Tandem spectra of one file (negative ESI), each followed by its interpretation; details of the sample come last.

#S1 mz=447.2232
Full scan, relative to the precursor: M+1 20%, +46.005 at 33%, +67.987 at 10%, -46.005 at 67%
59.0139 = 100.0 (C2H3O2-)
87.0093 = 52.2 (C3H3O3-)
95.0503 = 31.8 (C6H7O-)
253.0988 = 37.1
Annotation: Ion formula C21H35O10-; adduct and structure open. Observed at 933 s. Collision energy 30.

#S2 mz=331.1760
59.0138 = 100.0 (C2H3O2-)
87.0088 = 18.3 (C3H3O3-)
172.9628 = 8.7
183.1030 = 7.3 (C10H15O3-)
271.1201 = 17.1
331.1770 = 17.9 (precursor)
Annotation: Ion formula C16H27O7-; adduct and structure open. Observed at 932 s. Collision energy 30.

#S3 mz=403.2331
59.0138 = 100.0 (C2H3O2-)
87.0089 = 26.9 (C3H3O3-)
97.0657 = 30.4 (C6H9O-)
121.8676 = 17.7
225.8734 = 17.7
351.8842 = 17.4
354.1069 = 15.4
Annotation: Ion formula C20H35O8-; adduct and structure open. Observed at 933 s. Collision energy 30.

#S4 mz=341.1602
59.0140 = 100.0 (C2H3O2-)
87.0084 = 41.6 (C3H3O3-)
299.1160 = 36.8
Annotation: Ion formula C17H25O7-; adduct and structure open. Observed at 933 s. Collision energy 30.

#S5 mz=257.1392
53.9689 = 26.5
59.0140 = 25.6 (C2H3O2-)
87.0088 = 51.2 (C3H3O3-)
153.0922 = 51.3 (C9H13O2-)
196.9302 = 27.0
213.1143 = 32.0
257.1403 = 100.0 (precursor)
Annotation: Ion formula C13H21O5-; adduct and structure open. Observed at 933 s. Collision energy 30.

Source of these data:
Organism: Caenorhabditis elegans
Mass spectrometer: Thermo Orbitrap ID-X Tribrid
Preparation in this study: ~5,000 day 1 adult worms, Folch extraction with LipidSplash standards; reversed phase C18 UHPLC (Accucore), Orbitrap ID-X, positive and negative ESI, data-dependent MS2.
Medium: NGM plates with OP50, 51 mM NaCl
Method: negative mode lipidomics, C18
Time: day 1 adult
Material: whole worms (day 1 adults)
Genotype: osm-8(dr170) mutant
Dataset: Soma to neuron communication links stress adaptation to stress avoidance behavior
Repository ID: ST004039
